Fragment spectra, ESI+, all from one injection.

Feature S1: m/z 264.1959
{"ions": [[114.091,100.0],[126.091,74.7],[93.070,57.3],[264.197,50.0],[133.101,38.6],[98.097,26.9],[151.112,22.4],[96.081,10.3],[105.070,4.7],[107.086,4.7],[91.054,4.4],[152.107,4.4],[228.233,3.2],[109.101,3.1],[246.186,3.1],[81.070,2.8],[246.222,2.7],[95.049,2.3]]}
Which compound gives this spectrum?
Composition C16H26NO2+; not identified further. Retention time: 8.7 min.
Annotated peaks: 91.054 C7H7+; 93.070 C7H9+; 96.081 C6H10N+; 98.097 C6H12N+; 105.070 C8H9+; 107.086 C8H11+; 114.091 C6H12NO+; 126.091 C7H12NO+; 133.101 C10H13+; 151.112 C10H15O+; 152.107 C9H14NO+; 264.197 C16H26NO2+ precursor

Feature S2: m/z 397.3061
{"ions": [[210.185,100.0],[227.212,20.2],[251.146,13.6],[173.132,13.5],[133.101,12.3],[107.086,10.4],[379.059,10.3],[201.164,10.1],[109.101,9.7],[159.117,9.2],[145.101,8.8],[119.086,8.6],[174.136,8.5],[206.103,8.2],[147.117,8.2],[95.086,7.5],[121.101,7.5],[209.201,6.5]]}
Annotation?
Ion C22H41N2O4+, likely [M+H]+ of C22H40N2O4; structure open. Retention time: 8.6 min.
Annotated peaks: 95.086 C7H11+; 107.086 C8H11+; 109.101 C8H13+; 119.086 C9H11+; 121.101 C9H13+; 133.101 C10H13+; 145.101 C11H13+; 147.117 C11H15+; 159.117 C12H15+; 173.132 C13H17+; 201.164 C15H21+; 209.201 C13H25N2+; 210.185 C13H24NO+; 227.212 C13H27N2O+

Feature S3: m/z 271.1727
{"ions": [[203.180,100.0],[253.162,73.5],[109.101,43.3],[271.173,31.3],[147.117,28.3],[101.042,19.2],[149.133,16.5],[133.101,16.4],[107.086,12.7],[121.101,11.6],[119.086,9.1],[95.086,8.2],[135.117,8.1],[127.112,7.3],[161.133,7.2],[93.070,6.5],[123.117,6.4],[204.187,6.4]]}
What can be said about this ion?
Composition C15H27O2S+; not identified further. Retention time: 8.7 min.
Annotated peaks: 93.070 C7H9+; 95.086 C7H11+; 101.042 C5H9S+; 107.086 C8H11+; 109.101 C8H13+; 119.086 C9H11+; 121.101 C9H13+; 123.117 C9H15+; 127.112 C8H15O+; 133.101 C10H13+; 135.117 C10H15+; 147.117 C11H15+; 149.133 C11H17+; 161.133 C12H17+; 203.180 C15H23+; 253.162 C15H25OS+; 271.173 C15H27O2S+ precursor

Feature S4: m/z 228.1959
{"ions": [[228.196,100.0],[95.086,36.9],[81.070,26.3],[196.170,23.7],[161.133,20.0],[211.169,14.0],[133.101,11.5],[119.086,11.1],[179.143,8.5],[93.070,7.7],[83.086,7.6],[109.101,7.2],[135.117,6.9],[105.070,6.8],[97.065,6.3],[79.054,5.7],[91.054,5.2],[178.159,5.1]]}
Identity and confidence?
Ion C13H26NO2+, likely [M+H]+ of C13H25NO2; structure open. Retention time: 8.7 min.
Annotated peaks: 79.054 C6H7+; 81.070 C6H9+; 83.086 C6H11+; 91.054 C7H7+; 93.070 C7H9+; 95.086 C7H11+; 97.065 C6H9O+; 105.070 C8H9+; 109.101 C8H13+; 119.086 C9H11+; 133.101 C10H13+; 135.117 C10H15+; 161.133 C12H17+; 178.159 C12H20N+; 179.143 C12H19O+; 196.170 C12H22NO+; 211.169 C13H23O2+; 228.196 C13H26NO2+ precursor

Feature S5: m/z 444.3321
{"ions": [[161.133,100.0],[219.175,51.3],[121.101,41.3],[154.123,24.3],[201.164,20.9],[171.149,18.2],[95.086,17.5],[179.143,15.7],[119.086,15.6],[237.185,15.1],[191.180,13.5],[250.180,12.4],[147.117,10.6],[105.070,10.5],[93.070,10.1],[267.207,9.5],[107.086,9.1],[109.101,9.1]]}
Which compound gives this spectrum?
Composition C24H46NO6+; not identified further. Retention time: 8.7 min.
Annotated peaks: 93.070 C7H9+; 95.086 C7H11+; 105.070 C8H9+; 107.086 C8H11+; 109.101 C8H13+; 119.086 C9H11+; 121.101 C9H13+; 147.117 C11H15+; 154.123 C9H16NO+; 161.133 C12H17+; 179.143 C12H19O+; 191.180 C14H23+; 201.164 C15H21+; 219.175 C15H23O+; 237.185 C15H25O2+

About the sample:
Source given for the study: environmental samples
Mass spectrometer: Q Exactive
Study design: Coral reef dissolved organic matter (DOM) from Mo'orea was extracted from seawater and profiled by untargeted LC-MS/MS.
Setting: coral reef, Mo'orea
Material: seawater DOM (PPL extract)
Method: Q Exactive LC-MS/MS, PPL extract
Dataset: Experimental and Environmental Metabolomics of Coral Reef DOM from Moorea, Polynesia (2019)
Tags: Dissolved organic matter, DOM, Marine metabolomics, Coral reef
